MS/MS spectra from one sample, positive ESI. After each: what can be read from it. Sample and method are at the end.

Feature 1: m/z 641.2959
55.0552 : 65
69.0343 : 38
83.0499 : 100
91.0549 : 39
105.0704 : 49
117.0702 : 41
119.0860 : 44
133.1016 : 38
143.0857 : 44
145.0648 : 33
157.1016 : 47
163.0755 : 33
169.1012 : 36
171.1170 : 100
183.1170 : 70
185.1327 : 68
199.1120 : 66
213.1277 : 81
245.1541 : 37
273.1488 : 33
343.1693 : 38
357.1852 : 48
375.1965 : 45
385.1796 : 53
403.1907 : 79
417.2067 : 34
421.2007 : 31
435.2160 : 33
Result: Main product ions: 403.1907 C26H27O4+, 213.1277 C15H17O+, 185.1327 C14H17+, 183.1170 C14H15+, 171.1170 C13H15+, 83.0499 C5H7O+. Likely formula C35H44O11 ([M+H]+, ion C35H45O11+). Estimated probability 0.96. Collision energy 27.5.

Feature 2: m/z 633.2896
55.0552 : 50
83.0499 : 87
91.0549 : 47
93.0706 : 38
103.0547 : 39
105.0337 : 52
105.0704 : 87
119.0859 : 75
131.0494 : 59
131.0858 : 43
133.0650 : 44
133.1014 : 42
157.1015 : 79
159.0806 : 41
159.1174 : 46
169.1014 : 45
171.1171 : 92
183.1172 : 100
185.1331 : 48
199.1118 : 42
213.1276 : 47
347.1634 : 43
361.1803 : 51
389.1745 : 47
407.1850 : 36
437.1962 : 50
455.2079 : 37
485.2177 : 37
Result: Peaks explained: 183.1172 C14H15+, 171.1171 C13H15+, 105.0704 C8H9+. Likely formula C33H44O12 ([M+H]+, ion C33H45O12+). Estimated probability 0.96. Collision energy 27.5.

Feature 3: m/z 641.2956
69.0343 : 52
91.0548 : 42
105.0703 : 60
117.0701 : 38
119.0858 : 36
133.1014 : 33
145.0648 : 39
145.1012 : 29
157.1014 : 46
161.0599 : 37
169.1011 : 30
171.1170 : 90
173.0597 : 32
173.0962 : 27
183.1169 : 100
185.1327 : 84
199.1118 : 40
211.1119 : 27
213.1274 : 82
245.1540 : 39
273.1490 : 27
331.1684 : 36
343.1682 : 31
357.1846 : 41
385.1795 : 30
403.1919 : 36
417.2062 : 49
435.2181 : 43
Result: Fragments: 183.1169 C14H15+, 171.1170 C13H15+. Likely formula C35H44O11 ([M+H]+, ion C35H45O11+). Estimated probability 0.94. Collision energy 27.5.

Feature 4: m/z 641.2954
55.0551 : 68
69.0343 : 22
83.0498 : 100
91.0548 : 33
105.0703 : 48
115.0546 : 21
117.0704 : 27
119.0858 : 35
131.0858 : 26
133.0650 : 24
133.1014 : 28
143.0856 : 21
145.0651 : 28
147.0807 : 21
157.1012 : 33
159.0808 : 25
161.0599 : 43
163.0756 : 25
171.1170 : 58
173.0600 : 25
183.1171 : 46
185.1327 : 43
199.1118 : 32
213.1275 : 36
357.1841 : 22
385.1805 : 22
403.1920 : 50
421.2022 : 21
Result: Fragment formulas: 171.1170 C13H15+, 83.0498 C5H7O+, 55.0551 C4H7+. Likely formula C35H44O11 ([M+H]+, ion C35H45O11+). Estimated probability 0.95. Collision energy 27.5.

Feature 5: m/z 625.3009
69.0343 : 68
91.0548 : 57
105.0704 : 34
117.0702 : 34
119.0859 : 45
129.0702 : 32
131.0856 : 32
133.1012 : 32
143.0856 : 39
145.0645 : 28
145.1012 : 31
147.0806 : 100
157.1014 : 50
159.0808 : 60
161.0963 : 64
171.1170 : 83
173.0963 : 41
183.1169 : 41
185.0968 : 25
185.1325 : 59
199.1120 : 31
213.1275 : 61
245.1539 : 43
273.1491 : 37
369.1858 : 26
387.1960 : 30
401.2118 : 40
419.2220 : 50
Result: Ion formula C35H45O10+; adduct and structure open. Estimated probability 0.99. Collision energy 27.5.
Chance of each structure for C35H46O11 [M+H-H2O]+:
  C=C(C)C(=O)OC1C2OCC3(C)C(OC(C)=O)CC(OC(C)=O)C(C)(C23)C(CC(=O)OC)C1(C)C1=C(C)C(c2ccoc2)CC1O (0.12)
  not listed (0.88)

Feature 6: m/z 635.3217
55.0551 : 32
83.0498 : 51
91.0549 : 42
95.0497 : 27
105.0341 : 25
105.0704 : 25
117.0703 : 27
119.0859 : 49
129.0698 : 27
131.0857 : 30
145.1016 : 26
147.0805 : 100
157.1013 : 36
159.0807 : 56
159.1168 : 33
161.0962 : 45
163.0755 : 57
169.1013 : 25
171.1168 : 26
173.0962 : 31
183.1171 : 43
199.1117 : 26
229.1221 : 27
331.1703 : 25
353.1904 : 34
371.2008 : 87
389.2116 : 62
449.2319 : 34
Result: Assigned ions: 389.2116 C26H29O3+, 371.2008 C26H27O2+, 163.0755 C10H11O2+, 159.0807 C11H11O+, 147.0805 C10H11O+, 83.0498 C5H7O+. Likely formula C37H46O9 ([M+H]+, ion C37H47O9+). Estimated probability 0.83. Collision energy 27.5.

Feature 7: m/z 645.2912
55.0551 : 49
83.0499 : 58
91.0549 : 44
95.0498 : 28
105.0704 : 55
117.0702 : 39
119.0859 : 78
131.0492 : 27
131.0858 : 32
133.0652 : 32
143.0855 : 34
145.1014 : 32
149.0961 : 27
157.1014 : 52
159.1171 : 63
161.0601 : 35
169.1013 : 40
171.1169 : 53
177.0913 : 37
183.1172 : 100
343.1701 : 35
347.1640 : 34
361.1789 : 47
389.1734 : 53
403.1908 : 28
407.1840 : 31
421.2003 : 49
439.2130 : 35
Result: Main product ions: 183.1172 C14H15+, 119.0859 C9H11+. Likely formula C34H44O12 ([M+H]+, ion C34H45O12+). Estimated probability 0.95. Collision energy 27.5.

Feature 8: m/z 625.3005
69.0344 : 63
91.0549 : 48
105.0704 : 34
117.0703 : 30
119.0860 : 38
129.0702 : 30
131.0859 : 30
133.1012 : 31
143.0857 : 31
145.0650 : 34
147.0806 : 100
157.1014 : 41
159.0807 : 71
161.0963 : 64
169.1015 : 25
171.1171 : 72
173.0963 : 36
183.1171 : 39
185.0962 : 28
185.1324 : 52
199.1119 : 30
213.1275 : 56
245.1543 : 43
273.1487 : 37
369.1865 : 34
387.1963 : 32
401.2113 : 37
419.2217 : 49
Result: Peaks explained: 171.1171 C13H15+, 161.0963 C11H13O+, 159.0807 C11H11O+, 147.0806 C10H11O+. Ion formula C35H45O10+; adduct and structure open. Estimated probability 0.99. Collision energy 27.5.
Chance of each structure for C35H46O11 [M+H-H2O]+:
  C=C(C)C(=O)OC1C2OCC3(C)C(OC(C)=O)CC(OC(C)=O)C(C)(C23)C(CC(=O)OC)C1(C)C1=C(C)C(c2ccoc2)CC1O (0.12)
  not listed (0.88)

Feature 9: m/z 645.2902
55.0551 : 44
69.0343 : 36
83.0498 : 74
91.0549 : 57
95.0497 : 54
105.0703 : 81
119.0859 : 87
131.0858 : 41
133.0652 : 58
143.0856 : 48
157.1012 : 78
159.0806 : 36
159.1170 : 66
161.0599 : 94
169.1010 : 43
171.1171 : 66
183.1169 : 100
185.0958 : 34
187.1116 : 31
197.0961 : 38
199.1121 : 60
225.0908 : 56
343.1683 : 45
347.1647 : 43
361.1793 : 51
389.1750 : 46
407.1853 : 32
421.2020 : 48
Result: Fragment formulas: 183.1169 C14H15+, 161.0599 C10H9O2+, 119.0859 C9H11+. Likely formula C34H44O12 ([M+H]+, ion C34H45O12+). Estimated probability 0.94. Collision energy 27.5.

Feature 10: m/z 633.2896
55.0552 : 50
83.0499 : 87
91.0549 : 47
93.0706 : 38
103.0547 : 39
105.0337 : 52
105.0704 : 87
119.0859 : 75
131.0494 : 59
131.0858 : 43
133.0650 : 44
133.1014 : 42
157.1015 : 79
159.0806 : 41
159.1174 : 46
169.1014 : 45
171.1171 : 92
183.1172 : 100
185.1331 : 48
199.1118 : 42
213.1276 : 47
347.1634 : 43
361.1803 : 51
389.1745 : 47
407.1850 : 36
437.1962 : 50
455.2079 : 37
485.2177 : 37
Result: Assigned ions: 183.1172 C14H15+, 171.1171 C13H15+, 157.1015 C12H13+, 119.0859 C9H11+, 105.0704 C8H9+, 83.0499 C5H7O+. Likely formula C33H44O12 ([M+H]+, ion C33H45O12+). Estimated probability 0.96. Collision energy 27.5.

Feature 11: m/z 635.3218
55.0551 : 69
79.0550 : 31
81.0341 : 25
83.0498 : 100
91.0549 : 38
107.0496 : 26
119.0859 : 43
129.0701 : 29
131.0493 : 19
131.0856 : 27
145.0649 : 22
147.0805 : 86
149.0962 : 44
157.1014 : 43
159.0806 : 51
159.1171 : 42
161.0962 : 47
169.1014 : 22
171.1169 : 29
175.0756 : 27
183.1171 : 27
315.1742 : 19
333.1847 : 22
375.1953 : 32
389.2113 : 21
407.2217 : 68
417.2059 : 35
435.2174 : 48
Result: Ion formula C37H47O9+; adduct and structure open. Class: Prenol lipids. Estimated probability 0.98. Collision energy 27.5.

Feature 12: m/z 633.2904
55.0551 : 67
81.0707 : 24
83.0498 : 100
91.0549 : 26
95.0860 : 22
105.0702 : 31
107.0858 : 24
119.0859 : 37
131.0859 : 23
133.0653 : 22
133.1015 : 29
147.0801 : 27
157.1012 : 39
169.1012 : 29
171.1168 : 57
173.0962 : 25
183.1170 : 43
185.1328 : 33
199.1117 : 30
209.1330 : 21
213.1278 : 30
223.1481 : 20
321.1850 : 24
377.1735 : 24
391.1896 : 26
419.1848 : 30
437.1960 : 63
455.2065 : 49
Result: Fragments: 437.1960 C26H29O6+, 83.0498 C5H7O+, 55.0551 C4H7+. Likely formula C33H44O12 ([M+H]+, ion C33H45O12+). Estimated probability 0.93. Collision energy 27.5.

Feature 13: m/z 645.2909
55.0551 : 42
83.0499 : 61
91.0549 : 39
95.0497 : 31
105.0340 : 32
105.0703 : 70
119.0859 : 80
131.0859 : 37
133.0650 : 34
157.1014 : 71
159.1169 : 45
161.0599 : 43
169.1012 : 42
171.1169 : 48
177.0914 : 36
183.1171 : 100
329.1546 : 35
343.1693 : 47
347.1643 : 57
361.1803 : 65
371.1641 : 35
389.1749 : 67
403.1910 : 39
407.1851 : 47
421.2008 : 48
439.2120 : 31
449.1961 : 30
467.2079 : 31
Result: Likely formula C34H44O12 ([M+H]+, ion C34H45O12+). Estimated probability 0.92. Collision energy 27.5.

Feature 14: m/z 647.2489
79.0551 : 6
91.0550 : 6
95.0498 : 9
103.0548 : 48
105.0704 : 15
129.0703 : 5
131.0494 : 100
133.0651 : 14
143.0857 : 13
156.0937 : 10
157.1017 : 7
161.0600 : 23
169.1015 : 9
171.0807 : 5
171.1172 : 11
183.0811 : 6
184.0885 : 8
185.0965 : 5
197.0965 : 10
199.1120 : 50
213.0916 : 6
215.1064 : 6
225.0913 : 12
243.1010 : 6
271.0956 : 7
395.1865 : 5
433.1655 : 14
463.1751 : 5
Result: Fragments: 199.1120 C14H15O+, 161.0600 C10H9O2+, 133.0651 C9H9O+, 131.0494 C9H7O+, 105.0704 C8H9+, 103.0548 C8H7+. Ion formula C36H39O11+; adduct and structure open. Estimated probability 0.97. Collision energy 27.5.

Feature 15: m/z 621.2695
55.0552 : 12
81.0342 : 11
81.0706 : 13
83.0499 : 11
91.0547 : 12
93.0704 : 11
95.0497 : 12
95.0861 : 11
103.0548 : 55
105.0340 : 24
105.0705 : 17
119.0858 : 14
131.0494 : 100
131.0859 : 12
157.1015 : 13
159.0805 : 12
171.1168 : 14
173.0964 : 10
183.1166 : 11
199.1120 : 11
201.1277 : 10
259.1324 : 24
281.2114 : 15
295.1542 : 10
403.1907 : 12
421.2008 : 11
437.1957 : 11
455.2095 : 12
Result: Fragments: 131.0494 C9H7O+, 105.0705 C8H9+, 105.0340 C7H5O+, 103.0548 C8H7+. Ion formula C35H41O10+; adduct and structure open. Estimated probability 1.00. Collision energy 27.5.

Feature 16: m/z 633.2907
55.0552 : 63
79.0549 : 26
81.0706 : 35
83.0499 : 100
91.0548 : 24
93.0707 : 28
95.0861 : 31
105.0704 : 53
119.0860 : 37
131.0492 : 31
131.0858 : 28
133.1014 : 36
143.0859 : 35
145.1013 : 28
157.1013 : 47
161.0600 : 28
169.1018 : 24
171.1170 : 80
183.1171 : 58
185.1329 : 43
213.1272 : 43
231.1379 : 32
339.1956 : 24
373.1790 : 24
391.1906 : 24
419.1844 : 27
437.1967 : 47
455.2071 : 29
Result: Peaks explained: 171.1170 C13H15+, 83.0499 C5H7O+. Likely formula C33H44O12 ([M+H]+, ion C33H45O12+). Estimated probability 0.95. Collision energy 27.5.

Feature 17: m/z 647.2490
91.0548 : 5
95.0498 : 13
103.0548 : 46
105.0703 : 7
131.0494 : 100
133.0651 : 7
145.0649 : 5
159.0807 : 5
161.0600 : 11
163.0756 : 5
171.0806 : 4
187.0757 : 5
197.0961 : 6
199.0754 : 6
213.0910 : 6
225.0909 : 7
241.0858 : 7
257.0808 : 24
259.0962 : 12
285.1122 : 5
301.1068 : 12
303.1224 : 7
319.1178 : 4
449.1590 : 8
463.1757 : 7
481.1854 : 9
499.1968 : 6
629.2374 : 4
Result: Fragment formulas: 131.0494 C9H7O+, 103.0548 C8H7+. Ion formula C36H39O11+; adduct and structure open. Estimated probability 0.97. Collision energy 27.5.

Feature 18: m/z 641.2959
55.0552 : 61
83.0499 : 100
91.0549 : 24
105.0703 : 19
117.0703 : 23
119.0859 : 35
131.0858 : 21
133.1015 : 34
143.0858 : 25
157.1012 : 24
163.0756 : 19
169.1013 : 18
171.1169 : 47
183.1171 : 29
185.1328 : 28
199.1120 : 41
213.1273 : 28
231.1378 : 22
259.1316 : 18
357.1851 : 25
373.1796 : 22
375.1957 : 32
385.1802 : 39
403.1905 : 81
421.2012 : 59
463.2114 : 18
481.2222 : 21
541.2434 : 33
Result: Fragments: 403.1905 C26H27O4+, 83.0499 C5H7O+. Likely formula C35H44O11 ([M+H]+, ion C35H45O11+). Estimated probability 0.93. Collision energy 27.5.

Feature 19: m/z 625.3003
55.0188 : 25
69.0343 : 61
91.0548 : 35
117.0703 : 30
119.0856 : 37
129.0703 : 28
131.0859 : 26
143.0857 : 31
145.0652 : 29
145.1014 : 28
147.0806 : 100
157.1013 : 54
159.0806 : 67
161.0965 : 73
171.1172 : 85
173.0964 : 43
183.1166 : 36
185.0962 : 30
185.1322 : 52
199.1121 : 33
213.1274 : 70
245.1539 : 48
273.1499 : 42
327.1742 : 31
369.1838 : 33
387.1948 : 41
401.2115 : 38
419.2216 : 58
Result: Assigned ions: 171.1172 C13H15+, 147.0806 C10H11O+. Ion formula C35H45O10+; adduct and structure open. Estimated probability 0.99. Collision energy 27.5.
Chance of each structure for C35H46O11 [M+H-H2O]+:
  C=C(C)C(=O)OC1C2OCC3(C)C(OC(C)=O)CC(OC(C)=O)C(C)(C23)C(CC(=O)OC)C1(C)C1=C(C)C(c2ccoc2)CC1O (0.12)
  not listed (0.88)

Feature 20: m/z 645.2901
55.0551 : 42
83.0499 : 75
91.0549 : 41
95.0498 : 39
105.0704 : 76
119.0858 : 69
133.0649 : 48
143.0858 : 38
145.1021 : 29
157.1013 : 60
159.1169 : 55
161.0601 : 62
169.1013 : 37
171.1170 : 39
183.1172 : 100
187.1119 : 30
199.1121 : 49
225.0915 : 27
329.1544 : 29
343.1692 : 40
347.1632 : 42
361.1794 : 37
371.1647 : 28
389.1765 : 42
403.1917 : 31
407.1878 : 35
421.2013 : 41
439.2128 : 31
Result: Assigned ions: 183.1172 C14H15+, 161.0601 C10H9O2+, 157.1013 C12H13+, 119.0858 C9H11+, 105.0704 C8H9+, 83.0499 C5H7O+. Likely formula C34H44O12 ([M+H]+, ion C34H45O12+). Estimated probability 0.95. Collision energy 27.5.

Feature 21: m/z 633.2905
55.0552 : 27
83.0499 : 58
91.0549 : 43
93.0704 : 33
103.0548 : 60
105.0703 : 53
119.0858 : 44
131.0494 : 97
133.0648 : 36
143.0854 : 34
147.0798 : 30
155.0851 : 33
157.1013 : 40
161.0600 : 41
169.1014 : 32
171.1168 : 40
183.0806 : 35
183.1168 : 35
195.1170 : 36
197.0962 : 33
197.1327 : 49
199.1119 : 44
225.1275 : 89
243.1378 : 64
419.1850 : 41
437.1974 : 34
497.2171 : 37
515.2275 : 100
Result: Fragment formulas: 515.2275 C28H35O9+, 243.1378 C16H19O2+, 225.1275 C16H17O+, 131.0494 C9H7O+, 103.0548 C8H7+, 83.0499 C5H7O+. Ion formula C33H45O12+; adduct and structure open. Estimated probability 0.90. Collision energy 27.5.

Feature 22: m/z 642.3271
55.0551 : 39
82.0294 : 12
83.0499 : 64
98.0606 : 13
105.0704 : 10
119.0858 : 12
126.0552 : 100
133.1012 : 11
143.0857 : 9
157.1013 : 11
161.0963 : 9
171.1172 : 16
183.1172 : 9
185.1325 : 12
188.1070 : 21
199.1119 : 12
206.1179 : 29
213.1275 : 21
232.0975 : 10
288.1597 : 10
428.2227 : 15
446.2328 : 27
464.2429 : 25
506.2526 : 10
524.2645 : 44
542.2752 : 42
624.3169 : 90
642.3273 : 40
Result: Peaks explained: 624.3169 C35H46NO9+, 126.0552 C6H8NO2+, 83.0499 C5H7O+. Ion formula C35H48NO10+; adduct and structure open. Estimated probability 0.95. Collision energy 27.5.

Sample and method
Species named by the depositors: Melia azedarach
Instrument: Q Exactive
Dataset: Reference metabolome of Melia azedarach, several tissues, redundant spectra removed
